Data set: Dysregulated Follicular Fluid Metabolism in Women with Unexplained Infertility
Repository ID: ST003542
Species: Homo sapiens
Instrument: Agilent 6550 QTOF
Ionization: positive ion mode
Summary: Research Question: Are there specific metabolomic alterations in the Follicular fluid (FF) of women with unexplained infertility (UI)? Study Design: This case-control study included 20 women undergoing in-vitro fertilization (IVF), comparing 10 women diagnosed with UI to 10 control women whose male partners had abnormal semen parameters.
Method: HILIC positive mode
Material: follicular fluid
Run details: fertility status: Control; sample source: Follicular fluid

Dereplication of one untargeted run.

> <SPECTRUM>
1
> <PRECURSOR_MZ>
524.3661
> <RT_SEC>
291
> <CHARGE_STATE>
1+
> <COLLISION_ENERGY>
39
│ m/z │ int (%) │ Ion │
│ 104.1058 │ 82 │ C5H14NO+ │
│ 105.1086 │ 6 │  │
│ 113.1051 │ 4 │  │
│ 115.0848 │ 3 │  │
│ 124.9979 │ 16 │ C2H6O4P+ │
│ 146.9803 │ 5 │  │
│ 166.0603 │ 5 │  │
│ 184.0716 │ 100 │ C5H15NO4P+ │
│ 185.0750 │ 7 │  │
│ 238.1080 │ 3 │  │
Call: Ion formula C26H55NO7P+; adduct and structure open. Class: Glycerophospholipids. Confidence 1.00.

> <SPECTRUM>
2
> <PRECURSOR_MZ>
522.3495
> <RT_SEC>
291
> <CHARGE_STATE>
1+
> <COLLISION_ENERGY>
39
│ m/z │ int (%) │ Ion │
│ 104.1058 │ 81 │ C5H14NO+ │
│ 105.1084 │ 5 │  │
│ 113.1058 │ 4 │  │
│ 115.0849 │ 3 │  │
│ 124.9982 │ 14 │ C2H6O4P+ │
│ 141.1004 │ 2 │  │
│ 146.9801 │ 3 │  │
│ 166.0611 │ 5 │ C5H13NO3P+ │
│ 184.0714 │ 100 │ C5H15NO4P+ │
│ 185.0744 │ 4 │  │
Call: Ion formula C26H53NO7P+; adduct and structure open. Class: Glycerophospholipids. Confidence 1.00.

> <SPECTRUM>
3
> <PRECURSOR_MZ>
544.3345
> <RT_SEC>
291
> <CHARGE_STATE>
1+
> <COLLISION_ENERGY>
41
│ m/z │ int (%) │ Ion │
│ 104.1057 │ 100 │ C5H14NO+ │
│ 113.1061 │ 12 │  │
│ 115.0845 │ 6 │  │
│ 124.9983 │ 11 │  │
│ 127.0847 │ 6 │  │
│ 146.9794 │ 10 │  │
│ 184.0713 │ 62 │  │
│ 238.1072 │ 11 │  │
│ 266.1029 │ 6 │  │
│ 282.2773 │ 6 │ C18H36NO+ │
Call: [M+Na]+ of LPC 18:1, C26H52NO7P. Another ion of the same compound would help confirm this. Confidence 0.93.

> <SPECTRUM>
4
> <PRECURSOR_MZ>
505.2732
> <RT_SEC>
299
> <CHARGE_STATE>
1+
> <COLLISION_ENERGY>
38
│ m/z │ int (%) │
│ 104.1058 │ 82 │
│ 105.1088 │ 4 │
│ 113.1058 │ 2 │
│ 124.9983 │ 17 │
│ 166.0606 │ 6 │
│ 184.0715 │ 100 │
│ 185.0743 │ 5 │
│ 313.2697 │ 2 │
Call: No annotation.

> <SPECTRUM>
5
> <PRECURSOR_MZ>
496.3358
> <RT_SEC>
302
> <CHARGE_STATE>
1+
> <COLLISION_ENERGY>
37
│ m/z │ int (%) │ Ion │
│ 104.1059 │ 84 │ C5H14NO+ │
│ 105.1080 │ 5 │  │
│ 113.1062 │ 4 │  │
│ 124.9972 │ 10 │  │
│ 130.1320 │ 3 │  │
│ 141.1004 │ 3 │  │
│ 143.0778 │ 5 │  │
│ 166.0609 │ 4 │ C5H13NO3P+ │
│ 184.0713 │ 100 │ C5H15NO4P+ │
│ 185.0737 │ 5 │  │
Call: LPC 16:0, C24H50NO7P, [M+H]+; lysophosphatidylcholine by its class-specific fragments. Branching and the place of the chain on the backbone are not determined.

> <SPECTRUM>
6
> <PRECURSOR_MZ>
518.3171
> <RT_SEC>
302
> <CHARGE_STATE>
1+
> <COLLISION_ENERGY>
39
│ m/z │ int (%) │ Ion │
│ 104.1057 │ 100 │ C5H14NO+ │
│ 113.1054 │ 15 │  │
│ 115.0850 │ 10 │  │
│ 124.9985 │ 13 │  │
│ 130.1324 │ 11 │  │
│ 143.0804 │ 7 │  │
│ 184.0713 │ 100 │  │
│ 185.0750 │ 6 │  │
│ 238.1085 │ 8 │  │
│ 266.1003 │ 7 │  │
Call: Ion formula C24H50NNaO7P+; adduct and structure open. Another ion of the same compound would help confirm this. Confidence 0.92.

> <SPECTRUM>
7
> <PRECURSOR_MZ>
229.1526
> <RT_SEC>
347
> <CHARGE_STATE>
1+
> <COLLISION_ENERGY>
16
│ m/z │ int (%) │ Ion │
│ 114.0532 │ 2 │ C5H8NO2+ │
│ 115.0844 │ 1 │  │
│ 116.0693 │ 2 │ C5H10NO2+ │
│ 118.0845 │ 13 │ C5H12NO2+ │
│ 124.0749 │ 3 │ C7H10NO+ │
│ 126.0898 │ 3 │ C7H12NO+ │
│ 135.0084 │ 1 │  │
│ 142.0842 │ 34 │ C7H12NO2+ (loss of C4H9NO) │
│ 170.0791 │ 6 │ C8H12NO3+ (loss of C3H9N) │
│ 229.1525 │ 100 │ C11H21N2O3+ precursor │
Call: Ion formula C11H21N2O3+; adduct and structure open. Confidence 0.94.
Structure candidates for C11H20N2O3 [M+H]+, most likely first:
  Tmap, CC(C(=O)N1CCCC1C(=O)[O-])[N+](C)(C)C, p=38%
  other, p=62%

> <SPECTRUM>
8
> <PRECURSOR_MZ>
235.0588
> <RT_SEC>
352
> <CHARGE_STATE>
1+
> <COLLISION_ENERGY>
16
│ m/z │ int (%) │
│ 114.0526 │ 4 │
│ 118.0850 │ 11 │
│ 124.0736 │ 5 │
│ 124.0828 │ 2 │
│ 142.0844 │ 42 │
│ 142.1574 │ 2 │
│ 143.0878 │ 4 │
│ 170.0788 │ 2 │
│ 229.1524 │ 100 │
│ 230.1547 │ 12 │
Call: Unknown.

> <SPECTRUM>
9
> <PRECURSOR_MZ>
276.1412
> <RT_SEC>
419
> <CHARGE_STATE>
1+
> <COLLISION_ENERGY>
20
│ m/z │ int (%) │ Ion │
│ 112.0374 │ 29 │ C5H6NO2+ │
│ 127.0359 │ 16 │  │
│ 130.0852 │ 27 │ C6H12NO2+ │
│ 132.0984 │ 21 │  │
│ 143.0535 │ 19 │  │
│ 164.9271 │ 32 │  │
│ 202.0870 │ 18 │  │
│ 212.1250 │ 29 │  │
│ 230.1354 │ 100 │ C11H20NO4+ (loss of CH2O2) │
│ 258.1311 │ 40 │ C12H20NO5+ (loss of H2O) │
Call: Ion formula C12H22NO6+; adduct and structure open. Confidence 0.93.

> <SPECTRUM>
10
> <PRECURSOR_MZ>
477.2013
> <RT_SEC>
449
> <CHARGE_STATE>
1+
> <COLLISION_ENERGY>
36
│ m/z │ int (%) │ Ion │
│ 131.1166 │ 9 │ C6H15N2O+ │
│ 239.1044 │ 100 │  │
│ 239.1857 │ 4 │  │
│ 240.1068 │ 10 │  │
│ 241.1027 │ 4 │  │
Call: Ion formula C16H37N4O8S2+; adduct and structure open. Class: Diazinanes. Confidence 0.99.

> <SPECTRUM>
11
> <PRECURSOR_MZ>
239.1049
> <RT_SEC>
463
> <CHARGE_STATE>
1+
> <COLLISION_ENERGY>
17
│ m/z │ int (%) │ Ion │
│ 112.0986 │ 4 │  │
│ 128.0926 │ 3 │  │
│ 131.1168 │ 26 │ C6H15N2O+ │
│ 132.1194 │ 2 │  │
│ 143.1163 │ 3 │ C7H15N2O+ (loss of CH4O3S) │
│ 152.0363 │ 7 │ C4H10NO3S+ (loss of C4H9NO) │
│ 164.0352 │ 1 │  │
│ 192.0536 │ 1 │  │
│ 195.0768 │ 1 │  │
│ 239.1046 │ 100 │ C8H19N2O4S+ precursor │
Call: Tentative: 4-(2-Hydroxyethyl)-1-piperazineethanesulfonic acid (C8H18N2O4S, [M+H]+), O=S(=O)([O-])CCN1CC[NH+](CCO)CC1, or a close isomer. (Organoheterocyclic compounds > Diazinanes)

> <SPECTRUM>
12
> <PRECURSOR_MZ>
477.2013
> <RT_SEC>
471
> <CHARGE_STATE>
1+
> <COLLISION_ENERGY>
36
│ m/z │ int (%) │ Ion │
│ 131.1164 │ 6 │ C6H15N2O+ │
│ 239.1040 │ 100 │  │
│ 239.1866 │ 2 │  │
│ 240.1070 │ 7 │  │
│ 241.1003 │ 3 │  │
Call: Ion formula C16H37N4O8S2+; adduct and structure open. Class: Diazinanes. Confidence 0.99.

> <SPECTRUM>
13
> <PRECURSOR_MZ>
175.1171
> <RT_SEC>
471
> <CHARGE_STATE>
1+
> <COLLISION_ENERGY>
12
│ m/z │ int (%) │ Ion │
│ 112.0847 │ 11 │  │
│ 116.0684 │ 66 │  │
│ 124.0846 │ 15 │  │
│ 130.0479 │ 40 │  │
│ 130.0961 │ 55 │ C5H12N3O+ (loss of CH3NO) │
│ 158.0622 │ 20 │  │
│ 158.0901 │ 29 │ C6H12N3O2+ (loss of NH3) │
│ 159.0914 │ 7 │  │
│ 171.1454 │ 10 │  │
│ 175.1167 │ 100 │ C6H15N4O2+ precursor │
Call: C6H15N4O2+; most likely C6H14N4O2 as [M+H]+. No structure assigned. Confidence 0.90.
Structure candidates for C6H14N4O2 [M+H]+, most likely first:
  Arginine, NC(N)=NCCCC(N)C(=O)O, p=35%
  other, p=65%

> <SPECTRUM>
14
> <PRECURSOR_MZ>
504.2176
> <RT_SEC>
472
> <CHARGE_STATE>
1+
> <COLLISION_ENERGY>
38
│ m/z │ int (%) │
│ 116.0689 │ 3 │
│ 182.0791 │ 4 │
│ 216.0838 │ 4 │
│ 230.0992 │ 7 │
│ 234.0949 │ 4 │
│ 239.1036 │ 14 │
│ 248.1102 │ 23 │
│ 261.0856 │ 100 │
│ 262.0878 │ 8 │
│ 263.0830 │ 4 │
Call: Unassigned.

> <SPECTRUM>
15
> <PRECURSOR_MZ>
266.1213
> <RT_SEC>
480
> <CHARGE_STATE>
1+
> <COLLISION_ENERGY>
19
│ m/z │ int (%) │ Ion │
│ 116.0692 │ 20 │ C5H10NO2+ │
│ 128.0683 │ 21 │  │
│ 130.0480 │ 43 │ C5H8NO3+ │
│ 182.0794 │ 21 │ C9H12NO3+ (loss of CH8O4) │
│ 194.0795 │ 13 │ C10H12NO3+ (loss of H8O4) │
│ 208.0575 │ 17 │  │
│ 230.0990 │ 34 │ C10H16NO5+ (loss of 2 H2O) │
│ 248.1101 │ 100 │ C10H18NO6+ (loss of H2O) │
│ 249.1139 │ 17 │  │
│ 261.0847 │ 20 │  │
Call: C10H20NO7+; most likely C10H19NO7 as [M+H]+. No structure assigned. Confidence 0.97.
Structure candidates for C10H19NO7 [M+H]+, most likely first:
  CCC(NC(C=O)C(O)C(O)C(O)CO)C(=O)O, p=14%
  O=CC(NCCCC(=O)O)C(O)C(O)C(O)CO (in silico), p=7%
  1-[(3-carboxypropyl)amino]-1-deoxy-fructofuranose, O=C(O)CCCNCC1(O)OC(CO)C(O)C1O, p=6%
  other, p=73%

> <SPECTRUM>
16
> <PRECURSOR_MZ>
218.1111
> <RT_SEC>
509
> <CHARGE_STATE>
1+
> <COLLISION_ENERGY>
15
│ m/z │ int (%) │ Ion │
│ 101.0695 │ 10 │ C4H9N2O+ │
│ 130.0482 │ 100 │ C5H8NO3+ (loss of C3H8N2O) │
│ 131.0504 │ 5 │  │
│ 132.0622 │ 4 │  │
│ 147.0745 │ 66 │ C5H11N2O3+ (loss of C3H5NO) │
│ 148.0781 │ 9 │  │
│ 150.0551 │ 5 │  │
│ 176.0711 │ 5 │  │
│ 184.0574 │ 15 │  │
│ 218.1095 │ 5 │ C8H16N3O4+ precursor │
Call: C8H16N3O4+; most likely C8H15N3O4 as [M+H]+. No structure assigned. Class: Carboxylic acids and derivatives. Confidence 0.91.
Structure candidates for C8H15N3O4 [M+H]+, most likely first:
  Alanyl-l-glutamine, CC(N)C(=O)NC(CCC(N)=O)C(=O)O, p=13%
  5-amino-2-(3-aminopropanoylamino)-5-oxopentanoic acid, NCCC(=O)NC(CCC(N)=O)C(=O)O (in silico), p=4%
  other, p=83%

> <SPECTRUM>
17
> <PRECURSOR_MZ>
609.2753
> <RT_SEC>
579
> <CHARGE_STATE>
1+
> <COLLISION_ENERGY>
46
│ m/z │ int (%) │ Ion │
│ 164.9280 │ 28 │  │
│ 174.0896 │ 54 │ C11H12NO+ │
│ 195.0630 │ 100 │ C10H11O4+ │
│ 265.1294 │ 17 │ C14H19NO4+• │
│ 362.8065 │ 42 │  │
│ 365.1831 │ 16 │ C22H25N2O3+ │
│ 368.8093 │ 31 │  │
│ 384.7883 │ 25 │  │
│ 395.1922 │ 80 │ C23H27N2O4+ │
│ 396.1962 │ 23 │  │
Call: Reserpine, COC(=O)C1C2CC3c4[nH]c5cc(OC)ccc5c4CCN3CC2CC(OC(=O)c2cc(OC)c(OC)c(OC)c2)C1OC or a close isomer (C33H40N2O9, [M+H]+). Confidence 0.91.
Structure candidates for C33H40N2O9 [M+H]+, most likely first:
  Reserpine, COC(=O)C1C2CC3c4[nH]c5cc(OC)ccc5c4CCN3CC2CC(OC(=O)c2cc(OC)c(OC)c(OC)c2)C1OC, p=17%
  Methoserpidine, COC(=O)C1C2CC3c4[nH]c5ccc(OC)cc5c4CCN3CC2CC(OC(=O)c2cc(OC)c(OC)c(OC)c2)C1OC, p=9%
  other, p=74%

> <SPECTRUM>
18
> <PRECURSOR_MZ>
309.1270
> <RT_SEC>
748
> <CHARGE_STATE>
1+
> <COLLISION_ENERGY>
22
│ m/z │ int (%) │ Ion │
│ 101.0697 │ 7 │ C4H9N2O+ │
│ 114.0542 │ 5 │ C5H8NO2+ │
│ 126.0531 │ 36 │ C6H8NO2+ │
│ 127.0572 │ 4 │  │
│ 130.0485 │ 100 │ C5H8NO3+ │
│ 131.0514 │ 7 │  │
│ 147.0746 │ 18 │ C5H11N2O3+ │
│ 164.0673 │ 4 │  │
│ 172.0578 │ 11 │  │
│ 208.0576 │ 8 │ C10H10NO4+ │
Call: C11H21N2O8+; most likely C11H20N2O8 as [M+H]+. No structure assigned. Class: Carboxylic acids and derivatives. Confidence 0.97.
Structure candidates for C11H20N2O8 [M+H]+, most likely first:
  NC(=O)CCC(NC1OC(CO)C(O)C(O)C1O)C(=O)O, p=18%
  NC(=O)CCC(NC(C=O)C(O)C(O)C(O)CO)C(=O)O (in silico), p=3%
  other, p=79%

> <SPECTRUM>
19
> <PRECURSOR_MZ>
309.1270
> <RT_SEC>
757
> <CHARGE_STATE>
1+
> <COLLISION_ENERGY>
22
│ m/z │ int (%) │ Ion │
│ 111.0437 │ 5 │ C6H7O2+ │
│ 114.0528 │ 5 │  │
│ 126.0533 │ 43 │ C6H8NO2+ │
│ 127.0369 │ 4 │  │
│ 130.0487 │ 100 │ C5H8NO3+ │
│ 147.0749 │ 28 │ C5H11N2O3+ │
│ 162.0534 │ 6 │ C9H8NO2+ │
│ 172.0576 │ 20 │  │
│ 192.0627 │ 5 │  │
│ 208.0577 │ 11 │ C10H10NO4+ │
Call: C11H21N2O8+; most likely C11H20N2O8 as [M+H]+. No structure assigned. Class: Carboxylic acids and derivatives. Confidence 0.97.
Structure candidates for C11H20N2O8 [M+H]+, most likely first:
  NC(=O)CCC(NC1OC(CO)C(O)C(O)C1O)C(=O)O, p=18%
  NC(=O)CCC(NC(C=O)C(O)C(O)C(O)CO)C(=O)O (in silico), p=3%
  other, p=79%

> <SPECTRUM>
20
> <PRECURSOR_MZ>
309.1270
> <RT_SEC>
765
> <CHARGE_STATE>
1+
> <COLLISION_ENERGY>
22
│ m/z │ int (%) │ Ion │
│ 101.0687 │ 6 │  │
│ 114.0523 │ 7 │  │
│ 126.0531 │ 32 │ C6H8NO2+ │
│ 130.0484 │ 100 │ C5H8NO3+ │
│ 131.0515 │ 10 │  │
│ 136.9284 │ 6 │  │
│ 147.0747 │ 26 │ C5H11N2O3+ │
│ 172.0573 │ 15 │  │
│ 189.0832 │ 6 │  │
│ 223.9749 │ 6 │  │
Call: C11H21N2O8+; most likely C11H20N2O8 as [M+H]+. No structure assigned. Class: Carboxylic acids and derivatives. Confidence 0.96.
Structure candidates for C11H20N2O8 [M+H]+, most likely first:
  NC(=O)CCC(NC1OC(CO)C(O)C(O)C1O)C(=O)O, p=17%
  NC(=O)CCC(NC(C=O)C(O)C(O)C(O)CO)C(=O)O (in silico), p=3%
  other, p=80%
